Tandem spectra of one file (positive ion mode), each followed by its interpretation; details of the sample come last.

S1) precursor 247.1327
ions = [(211.1116, 100, "C15H15O+ (loss of 2 H2O)"), (186.1039, 26, "C13H14O+•"), (229.1221, 17, "C15H17O2+ (loss of H2O)"), (199.1116, 15, "C14H15O+ (loss of CH4O2)"), (201.1273, 15, "C14H17O+ (loss of CH2O2)"), (196.0882, 14, "C14H12O+•"), (185.0961, 12, "C13H13O+ (loss of C2H6O2)"), (247.1327, 9, "precursor"), (187.1117, 8, "C13H15O+ (loss of C2H4O2)"), (183.1168, 7, "C14H15+ (loss of CH2O2 + H2O)"), (217.1222, 6, "C14H17O2+ (loss of CH2O)"), (173.1324, 6, "C13H17+ (loss of C2H2O3)"), (193.1012, 6, "C15H13+ (loss of 3 H2O)"), (157.1012, 5, "C12H13+ (loss of C3H6O3)"), (189.1273, 4, "C13H17O+ (loss of C2H2O2)"), (159.1168, 4), (171.1167, 2), (131.0856, 2), (173.0962, 2), (168.0935, 2), (214.0987, 2), (155.0853, 2), (181.0647, 2), (219.1377, 2), (172.0883, 2), (171.0803, 2), (143.0855, 2), (142.0778, 2)]
Annotation?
The ion is C15H19O3+. (p = 1.00). RT 188 s.

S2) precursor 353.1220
ions = [(195.0653, 100, "C10H11O4+"), (177.0547, 26, "C10H9O3+"), (191.0703, 22, "C11H11O3+"), (209.0809, 12, "C11H13O4+"), (133.0649, 10, "C9H9O+"), (149.0597, 8, "C9H9O2+"), (159.0442, 6, "C10H7O2+"), (321.0967, 4), (105.0703, 3), (85.0290, 3), (339.1075, 3), (131.0493, 3), (127.0390, 2), (253.1068, 2), (99.0445, 2), (155.1428, 2), (81.0341, 2), (163.0752, 1), (103.0547, 1), (79.0550, 1), (97.0287, 1), (81.0704, 1), (119.0855, 1), (175.1483, 1)]
Best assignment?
The ion is C17H21O8+. (p = 0.93). RT 169 s.

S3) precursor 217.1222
ions = [(189.1273, 100, "C13H17O+ (loss of CO)"), (199.1117, 66, "C14H15O+ (loss of H2O)"), (217.1224, 65, "precursor"), (174.1040, 54, "C12H14O+•"), (171.1168, 33, "C13H15+ (loss of CH2O2)"), (184.0883, 18, "C13H12O+•"), (173.0960, 14, "C12H13O+ (loss of C2H4O)"), (157.1010, 12, "C12H13+ (loss of C2H4O2)"), (156.0933, 11, "C12H12+•"), (175.1117, 10, "C12H15O+ (loss of C2H2O)"), (159.0805, 10, "C11H11O+ (loss of C3H6O)"), (199.1478, 10), (143.0856, 9, "C11H11+ (loss of C3H6O2)"), (119.0857, 9, "C9H11+ (loss of C5H6O2)"), (159.1169, 9, "C12H15+ (loss of C2H2O2)"), (145.1012, 8, "C11H13+ (loss of C3H4O2)"), (181.1011, 7, "C14H13+ (loss of 2 H2O)"), (133.1013, 6, "C10H13+ (loss of C4H4O2)"), (147.0803, 6, "C10H11O+ (loss of C4H6O)"), (131.0855, 6, "C10H11+ (loss of C4H6O2)"), (161.1325, 6, "C12H17+ (loss of C2O2)"), (105.0701, 6, "C8H9+"), (147.1169, 5, "C11H15+ (loss of C3H2O2)"), (161.0959, 4, "C11H13O+ (loss of C3H4O)"), (173.1325, 4, "C13H17+ (loss of CO2)"), (187.1115, 4), (107.0858, 3), (199.0372, 3)]
What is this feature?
The ion is C14H17O2+. (p = 1.00). RT 177 s.

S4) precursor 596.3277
ions = [(193.1588, 100, "C13H21O+"), (175.1482, 56, "C13H19+"), (173.1326, 18, "C13H17+"), (85.0290, 18, "C4H5O2+"), (119.0857, 16, "C9H11+"), (177.1640, 9, "C13H21+"), (145.0495, 6, "C6H9O4+"), (133.1013, 6, "C10H13+"), (253.1794, 6, "C15H25O3+"), (235.1695, 6, "C15H23O2+"), (81.0707, 5, "C6H9+"), (97.0288, 5, "C5H5O2+"), (159.1174, 5, "C12H15+"), (337.2002, 5), (217.1597, 5, "C15H21O+"), (107.0859, 4, "C8H11+"), (105.0704, 4, "C8H9+"), (95.0861, 4, "C7H11+"), (201.1640, 4, "C15H21+"), (127.0390, 4), (121.1015, 4), (151.0391, 3), (219.1746, 3), (199.1487, 3), (129.0551, 3), (205.1588, 3), (355.2130, 3), (147.1167, 2)]
What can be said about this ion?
Likely formula C27H46O13 ([M+NH4]+, ion C27H50NO13+). (p = 0.98). RT 172 s.

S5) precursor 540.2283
ions = [(211.0964, 100, "C11H15O4+"), (165.0910, 32, "C10H13O2+"), (193.0860, 17, "C11H13O3+"), (105.0703, 11, "C8H9+"), (125.0599, 7, "C7H9O2+"), (133.0648, 5, "C9H9O+"), (197.0808, 4), (151.0753, 3), (229.1070, 3), (179.0701, 3), (115.0393, 3), (97.0289, 3), (107.0495, 3), (133.0497, 2), (195.1015, 2), (87.0446, 2), (79.0547, 1)]
What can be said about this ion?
Likely formula C22H34O14 ([M+NH4]+, ion C22H38NO14+). Class: Prenol lipids. (p = 1.00). RT 191 s.

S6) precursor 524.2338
ions = [(195.1016, 100, "C11H15O3+"), (177.0910, 32, "C11H13O2+"), (145.0648, 15, "C10H9O+"), (117.0701, 12, "C9H9+"), (135.0805, 8, "C9H11O+"), (149.0961, 5, "C10H13O+"), (115.0393, 4), (97.0288, 3), (93.0703, 2), (133.0496, 2), (87.0446, 2), (163.0754, 2), (119.0858, 2), (85.0290, 1), (165.0908, 1)]
What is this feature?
Likely formula C22H34O13 ([M+NH4]+, ion C22H38NO13+). (p = 0.99). RT 187 s.

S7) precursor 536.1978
ions = [(127.0391, 100, "C6H7O3+"), (85.0290, 66, "C4H5O2+"), (105.0186, 65, "C3H5O4+"), (97.0288, 51, "C5H5O2+"), (231.0499, 43, "C9H11O7+"), (145.0495, 36, "C6H9O4+"), (109.0287, 28, "C6H5O2+"), (91.0547, 21, "C7H7+"), (87.0082, 21, "C3H3O3+"), (235.1691, 17, "C15H23O2+"), (99.0445, 15, "C5H7O2+"), (81.0341, 14, "C5H5O+"), (249.0602, 13, "C9H13O8+"), (217.1586, 12, "C15H21O+"), (159.0287, 10, "C6H7O5+"), (173.1324, 8, "C13H17+"), (536.1915, 7), (213.0388, 6, "C9H9O6+"), (199.1479, 5, "C15H19+"), (189.1636, 5, "C14H21+"), (175.1482, 4, "C13H19+"), (253.1791, 4), (374.1409, 4), (159.1171, 4), (119.0858, 3), (145.1015, 3), (105.0702, 3), (147.1169, 3)]
What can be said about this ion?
Likely formula C22H30O14 ([M+NH4]+, ion C22H34NO14+). Class: Organooxygen compounds. (p = 0.98). RT 184 s.

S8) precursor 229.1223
ions = [(199.1117, 100, "C14H15O+ (loss of CH2O)"), (211.1118, 77, "C15H15O+ (loss of H2O)"), (229.1222, 54, "precursor"), (201.1273, 47, "C14H17O+ (loss of CO)"), (186.1040, 18, "C13H14O+•"), (183.1169, 11, "C14H15+ (loss of CH2O2)"), (105.0703, 10, "C8H9+"), (196.0882, 10), (179.0703, 9), (173.1325, 9, "C13H17+ (loss of C2O2)"), (165.0912, 8, "C10H13O2+ (loss of C5H4)"), (184.0880, 8), (151.0754, 7, "C9H11O2+ (loss of C6H6)"), (171.1169, 7, "C13H15+ (loss of C2H2O2)"), (185.0961, 5, "C13H13O+ (loss of C2H4O)"), (156.0933, 5), (133.0647, 5, "C9H9O+ (loss of C6H8O)"), (214.0991, 5), (157.1009, 5, "C12H13+ (loss of C3H4O2)"), (173.0965, 5, "C12H13O+ (loss of C3H4O)"), (187.1117, 5, "C13H15O+ (loss of C2H2O)"), (193.1014, 4, "C15H13+ (loss of 2 H2O)"), (159.1169, 4, "C12H15+ (loss of C3H2O2)"), (143.0858, 3), (145.1015, 3), (172.0879, 3), (168.0935, 3), (171.0796, 3)]
Identity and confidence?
The ion is C15H17O2+. (p = 1.00). RT 188 s.

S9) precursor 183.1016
ions = [(119.0858, 100, "C9H11+ (loss of CH2O2 + H2O)"), (147.0804, 43, "C10H11O+ (loss of 2 H2O)"), (113.9640, 30), (165.0910, 28, "C10H13O2+ (loss of H2O)"), (95.0860, 28, "C7H11+ (loss of C3H4O3)"), (121.1014, 27, "C9H13+ (loss of CH2O3)"), (93.0704, 16, "C7H9+ (loss of C3H6O3)"), (105.0703, 9, "C8H9+ (loss of C2H6O3)"), (91.0547, 8, "C7H7+ (loss of C3H8O3)"), (153.0909, 6, "C9H13O2+ (loss of CH2O)"), (107.0859, 5, "C8H11+ (loss of C2H4O3)"), (141.9585, 5), (123.0806, 5, "C8H11O+ (loss of C2H4O2)"), (131.9743, 5), (109.1016, 3), (135.0806, 3), (159.9690, 3), (79.0548, 3), (137.0961, 2), (123.0443, 2), (165.0549, 2), (137.0598, 2), (117.0701, 2), (95.0497, 2), (119.0495, 2), (90.9483, 1), (81.0707, 1)]
Which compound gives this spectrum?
The ion is C10H15O3+. (p = 1.00). RT 174 s.

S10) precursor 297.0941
ions = [(297.0939, 100, "precursor"), (163.0366, 29, "C7H8NaO3+"), (265.0680, 25, "C11H14NaO6+ (loss of CH4O)"), (195.0633, 16, "C8H12NaO4+"), (232.9280, 15), (279.0835, 7, "C12H16NaO6+ (loss of H2O)"), (115.0390, 6, "C5H7O3+"), (250.9382, 6), (237.0726, 6), (217.1215, 6), (87.0445, 5, "C4H7O2+"), (97.0288, 4, "C5H5O2+"), (85.0287, 4, "C4H5O2+"), (214.9176, 3), (158.9270, 3), (229.1219, 3), (119.0855, 3, "C9H11+"), (221.0796, 3, "C10H14NaO4+ (loss of C2H4O3)"), (205.0470, 2, "C9H10NaO4+ (loss of C3H8O3)"), (99.0331, 2), (107.0854, 2, "C8H11+"), (98.9760, 2), (135.0428, 2, "C6H8NaO2+"), (133.0495, 2, "C5H9O4+"), (84.9597, 2), (199.1102, 2), (204.9337, 2), (215.1071, 2)]
Identity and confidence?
Likely formula C12H18O7 ([M+Na]+, ion C12H18NaO7+). (p = 0.93). RT 181 s.

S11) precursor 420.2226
ions = [(205.1221, 100, "C13H17O2+"), (161.1322, 82, "C12H17+"), (119.0856, 38, "C9H11+"), (223.1325, 37, "C13H19O3+"), (177.1272, 17, "C12H17O+"), (97.0287, 8, "C5H5O2+"), (225.1482, 7, "C13H21O3+"), (159.1167, 7, "C12H15+"), (207.1376, 6, "C13H19O2+"), (105.0701, 4), (189.1271, 3), (133.1011, 2), (149.0959, 2), (85.0289, 1)]
Which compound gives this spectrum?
Likely formula C19H30O9 ([M+NH4]+, ion C19H34NO9+). (p = 0.92). RT 191 s.

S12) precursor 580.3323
ions = [(85.0290, 100, "C4H5O2+"), (175.1482, 74, "C13H19+"), (193.1587, 63, "C13H21O+"), (173.1325, 57, "C13H17+"), (129.0548, 52, "C6H9O3+"), (177.1638, 23, "C13H21+"), (119.0858, 14, "C9H11+"), (147.0651, 13, "C6H11O4+"), (303.1956, 12, "C19H27O3+"), (219.1741, 10, "C15H23O+"), (259.1688, 9, "C17H23O2+"), (83.0498, 9, "C5H7O+"), (201.1640, 8, "C15H21+"), (111.0445, 7, "C6H7O2+"), (95.0860, 7, "C7H11+"), (159.1170, 7, "C12H15+"), (195.0655, 6, "C10H11O4+"), (97.0288, 6, "C5H5O2+"), (127.0391, 6, "C6H7O3+"), (107.0858, 6, "C8H11+"), (133.1015, 6, "C10H13+"), (105.0702, 5, "C8H9+"), (81.0704, 5, "C6H9+"), (321.2062, 5), (75.0447, 4, "C3H7O2+"), (205.1584, 4, "C14H21O+"), (164.0916, 4, "C6H14NO4+"), (145.1012, 4)]
Which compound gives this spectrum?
Likely formula C27H46O12 ([M+NH4]+, ion C27H50NO12+). (p = 0.99). RT 182 s.

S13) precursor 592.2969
ions = [(233.1537, 100, "C15H21O2+"), (249.1483, 38, "C15H21O3+"), (251.1643, 37, "C15H23O3+"), (175.1481, 36, "C13H19+"), (85.0290, 29, "C4H5O2+"), (173.1326, 27, "C13H17+"), (267.1591, 26, "C15H23O4+"), (231.1380, 18, "C15H19O2+"), (215.1434, 18, "C15H19O+"), (217.1587, 15, "C15H21O+"), (195.0654, 15, "C10H11O4+"), (119.0862, 14, "C9H11+"), (199.1479, 12, "C15H19+"), (97.0288, 12, "C5H5O2+"), (213.1278, 12, "C15H17O+"), (177.1639, 12, "C13H21+"), (129.0545, 11, "C6H9O3+"), (203.1434, 10, "C14H19O+"), (219.1381, 8, "C14H19O2+"), (171.1170, 8, "C13H15+"), (145.1014, 8, "C11H13+"), (157.1016, 8, "C12H13+"), (159.1172, 7, "C12H15+"), (201.1280, 7, "C14H17O+"), (193.1594, 6, "C13H21O+"), (143.0856, 6, "C11H11+"), (133.1015, 6, "C10H13+"), (214.1313, 6)]
Identity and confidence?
Likely formula C27H42O13 ([M+NH4]+, ion C27H46NO13+). (p = 0.95). RT 183 s.

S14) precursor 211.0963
ions = [(105.0702, 100, "C8H9+"), (151.0752, 58, "C9H11O2+ (loss of C2H4O2)"), (133.0648, 56, "C9H9O+ (loss of C2H6O3)"), (165.0909, 55, "C10H13O2+ (loss of CH2O2)"), (125.0598, 34, "C7H9O2+ (loss of C4H6O2)"), (79.0548, 18, "C6H7+"), (81.0704, 12), (107.0494, 11, "C7H7O+"), (211.0963, 10, "precursor"), (193.0858, 8, "C11H13O3+ (loss of H2O)"), (179.0701, 7), (97.0652, 5), (139.0753, 4, "C8H11O2+ (loss of C3H4O2)"), (107.0857, 2, "C8H11+"), (123.0806, 2, "C8H11O+ (loss of C3H4O3)"), (197.0806, 2), (103.0545, 1, "C8H7+"), (132.0569, 1), (95.0496, 1, "C6H7O+"), (77.0390, 1), (91.0546, 1, "C7H7+")]
What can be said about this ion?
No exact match. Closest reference: 1-acetyl-2,4-dimethoxybenzene, COc1ccc(C(C)=O)c(OC)c1 ([M+H]+ 181.0859), shifted by +30.0106 (+CH2O). Ion C11H15O4+, neutral C11H14O4. The formula is firmer than the structure. RT 191 s.

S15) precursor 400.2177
ions = [(115.0392, 100, "C5H7O3+"), (97.0289, 76, "C5H5O2+"), (85.0290, 74, "C4H5O2+"), (133.0496, 64, "C5H9O4+"), (87.0446, 47, "C4H7O2+"), (145.0495, 46, "C6H9O4+"), (127.0391, 26, "C6H7O3+"), (163.0600, 12, "C6H11O5+"), (150.0761, 10, "C5H12NO4+"), (109.0287, 7, "C6H5O2+"), (99.0445, 4), (259.0813, 4), (91.0395, 3), (277.0916, 3), (81.0340, 3), (169.0494, 3), (241.0702, 3), (251.1485, 3), (295.1016, 3), (223.0598, 2), (187.0600, 1), (103.0393, 1)]
Identity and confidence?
Likely formula C16H30O10 ([M+NH4]+, ion C16H34NO10+). Class: Fatty Acyls. (p = 0.99). RT 182 s.
Candidates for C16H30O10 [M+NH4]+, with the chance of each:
- 13% CC(C)CCOC1OC(COC2OCC(O)C(O)C2O)C(O)C(O)C1O
- 7% CCCCCOC1OC(COC2OCC(O)C(O)C2O)C(O)C(O)C1O (in silico)
- 80% something else

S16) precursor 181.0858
ions = [(163.0753, 100, "C10H11O2+ (loss of H2O)"), (119.0857, 20, "C9H11+ (loss of CH2O3)"), (135.0805, 13, "C9H11O+ (loss of CH2O2)"), (91.0547, 13, "C7H7+ (loss of C3H6O3)"), (107.0859, 8, "C8H11+ (loss of C2H2O3)"), (105.0702, 7, "C8H9+ (loss of C2H4O3)"), (117.0701, 6, "C9H9+ (loss of CH2O2 + H2O)"), (79.0548, 5, "C6H7+"), (93.0703, 4, "C7H9+ (loss of C3H4O3)"), (121.0650, 3), (93.0340, 2), (149.0597, 2), (107.0495, 1)]
Annotation?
Likely formula C10H12O3 ([M+H]+, ion C10H13O3+). (p = 0.87). RT 177 s.

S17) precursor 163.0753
ions = [(163.0752, 100, "precursor"), (91.0547, 98, "C7H7+ (loss of C3H4O2)"), (119.0857, 80, "C9H11+ (loss of CO2)"), (105.0702, 50, "C8H9+ (loss of C2H2O2)"), (107.0858, 49, "C8H11+ (loss of C2O2)"), (135.0804, 42, "C9H11O+ (loss of CO)"), (117.0701, 39, "C9H9+ (loss of CH2O2)"), (79.0548, 38, "C6H7+ (loss of C4H4O2)"), (93.0703, 19, "C7H9+ (loss of C3H2O2)"), (93.0339, 11, "C6H5O+ (loss of C4H6O)"), (109.0651, 6, "C7H9O+ (loss of C3H2O)"), (115.0545, 6, "C9H7+ (loss of CH4O2)"), (107.0495, 5, "C7H7O+ (loss of C3H4O)"), (103.0546, 5, "C8H7+ (loss of C2H4O2)"), (81.0704, 5, "C6H9+ (loss of C4H2O2)"), (95.0495, 4, "C6H7O+ (loss of C4H4O)"), (104.0624, 4), (133.0648, 2), (77.0390, 1), (121.0649, 1), (145.0645, 1)]
Identity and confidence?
The ion is C10H11O2+. (p = 1.00). RT 191 s.

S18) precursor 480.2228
ions = [(209.0808, 100, "C11H13O4+"), (149.0597, 38, "C9H9O2+"), (177.0546, 35, "C10H9O3+"), (181.0859, 31, "C10H13O3+"), (121.0650, 14, "C8H9O+"), (153.0910, 13, "C9H13O2+"), (93.0340, 12, "C6H5O+"), (106.0417, 7), (125.0598, 7, "C7H9O2+"), (97.0289, 4, "C5H5O2+"), (140.0681, 3), (191.0702, 3), (210.0886, 3), (151.0753, 3), (167.0702, 3), (85.0290, 2), (93.0704, 2), (91.0547, 2), (163.0390, 2), (145.0284, 1), (163.0750, 1), (95.0496, 1), (103.0546, 1), (89.0601, 1), (75.0447, 1), (139.0754, 1), (182.0937, 1), (137.0598, 1)]
Annotation?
Likely formula C24H30O9 ([M+NH4]+, ion C24H34NO9+). (p = 0.97). RT 184 s.

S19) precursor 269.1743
ions = [(173.1325, 100, "C13H17+ (loss of C2H8O4)"), (187.1482, 59, "C14H19+ (loss of CH6O4)"), (171.1168, 52, "C13H15+ (loss of C2H10O4)"), (233.1536, 36, "C15H21O2+ (loss of 2 H2O)"), (133.1012, 34, "C10H13+"), (215.1429, 32, "C15H19O+ (loss of 3 H2O)"), (145.1011, 24, "C11H13+"), (159.1170, 24, "C12H15+"), (197.1326, 23, "C15H17+ (loss of H8O4)"), (251.1641, 22, "C15H23O3+ (loss of H2O)"), (131.0855, 15, "C10H11+"), (119.0857, 13, "C9H11+"), (203.1430, 12, "C14H19O+ (loss of CH6O3)"), (147.1169, 11, "C11H15+"), (205.1584, 11, "C14H21O+ (loss of CH2O2 + H2O)"), (105.0704, 10, "C8H9+"), (177.1277, 10, "C12H17O+ (loss of C3H8O3)"), (121.1013, 9, "C9H13+"), (175.1485, 9, "C13H19+ (loss of C2H6O4)"), (81.0705, 8, "C6H9+"), (173.0963, 8, "C12H13O+ (loss of C3H12O3)"), (95.0862, 8, "C7H11+"), (157.1015, 8, "C12H13+"), (191.1435, 8, "C13H19O+ (loss of C2H6O3)"), (107.0859, 7, "C8H11+"), (175.1121, 7, "C12H15O+ (loss of C3H10O3)"), (195.1381, 7, "C12H19O2+ (loss of C3H6O2)"), (123.0808, 7, "C8H11O+")]
What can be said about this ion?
Likely formula C15H24O4 ([M+H]+, ion C15H25O4+). (p = 0.83). RT 184 s.

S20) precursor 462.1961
ions = [(97.0289, 100, "C5H5O2+"), (85.0289, 36, "C4H5O2+"), (145.0495, 19, "C6H9O4+"), (127.0391, 14, "C6H7O3+"), (115.0392, 10, "C5H7O3+"), (161.0444, 9, "C6H9O5+"), (163.0600, 3), (143.0338, 3), (109.0286, 2), (91.0394, 2), (99.0445, 2), (233.1536, 2), (87.0445, 2), (173.1328, 2), (215.1427, 2), (113.0236, 1), (81.0341, 1), (105.0702, 1), (191.0552, 1), (175.1479, 1), (173.0449, 1)]
What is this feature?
Likely formula C20H28O11 ([M+NH4]+, ion C20H32NO11+). Class: Organooxygen compounds. (p = 0.96). RT 190 s.

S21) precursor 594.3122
ions = [(175.1483, 100, "C13H19+"), (177.1638, 46, "C13H21+"), (173.1326, 43, "C13H17+"), (233.1537, 38, "C15H21O2+"), (85.0290, 37, "C4H5O2+"), (119.0859, 31, "C9H11+"), (193.1588, 28, "C13H21O+"), (217.1587, 22, "C15H21O+"), (251.1645, 18, "C15H23O3+"), (203.1431, 18, "C14H19O+"), (97.0289, 18, "C5H5O2+"), (234.1570, 16), (159.1172, 14, "C12H15+"), (353.1955, 13, "C19H29O6+"), (171.1170, 13, "C13H15+"), (215.1433, 13, "C15H19O+"), (235.1669, 11), (105.0703, 11, "C8H9+"), (145.1014, 11, "C11H13+"), (199.1485, 10, "C15H19+"), (129.0547, 10, "C6H9O3+"), (145.0495, 10, "C6H9O4+"), (157.1012, 10, "C12H13+"), (107.0857, 9, "C8H11+"), (201.1639, 9, "C15H21+"), (95.0860, 9, "C7H11+"), (81.0705, 8, "C6H9+"), (127.0393, 8, "C6H7O3+")]
Which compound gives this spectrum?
Ion C27H48NO13+; neutral C27H44O13, RDBE 6; structure open. RT 181 s.

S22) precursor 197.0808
ions = [(151.0754, 100, "C9H11O2+ (loss of CH2O2)"), (125.0599, 94, "C7H9O2+ (loss of C3H4O2)"), (107.0495, 77, "C7H7O+ (loss of C3H6O3)"), (197.0809, 61, "precursor"), (105.0703, 39, "C8H9+ (loss of C2H4O4)"), (79.0548, 38, "C6H7+"), (133.0649, 33, "C9H9O+ (loss of CH2O2 + H2O)"), (179.0702, 26, "C10H11O3+ (loss of H2O)"), (81.0705, 25, "C6H9+"), (137.0598, 17, "C8H9O2+ (loss of C2H4O2)"), (97.0653, 11, "C6H9O+"), (165.0546, 11, "C9H9O3+ (loss of CH4O)"), (109.0651, 9, "C7H9O+ (loss of C3H4O3)"), (151.0395, 8, "C8H7O3+ (loss of C2H6O)"), (107.0859, 7, "C8H11+ (loss of C2H2O4)"), (119.0858, 7, "C9H11+ (loss of CH2O4)"), (121.0650, 6, "C8H9O+ (loss of C2H4O3)"), (95.0496, 6, "C6H7O+"), (91.0548, 6, "C7H7+"), (147.0802, 5), (146.0726, 5), (119.0494, 5, "C8H7O+ (loss of C2H6O3)"), (95.0860, 4, "C7H11+"), (179.1058, 4), (123.0444, 3), (135.0806, 3), (161.0591, 3), (167.1066, 2)]
Which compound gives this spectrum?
Likely formula C10H12O4 ([M+H]+, ion C10H13O4+). (p = 0.82). RT 180 s.

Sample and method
Species: Stachytarpheta cayennensis
Mass spectrometer: Q Exactive
Sample: material: plant; latitude and longitude as deposited: 21.62 N, 158.02 W; method: C18 reverse phase, positive mode, Q Exactive; extract: methanol-water (4:1)
Project: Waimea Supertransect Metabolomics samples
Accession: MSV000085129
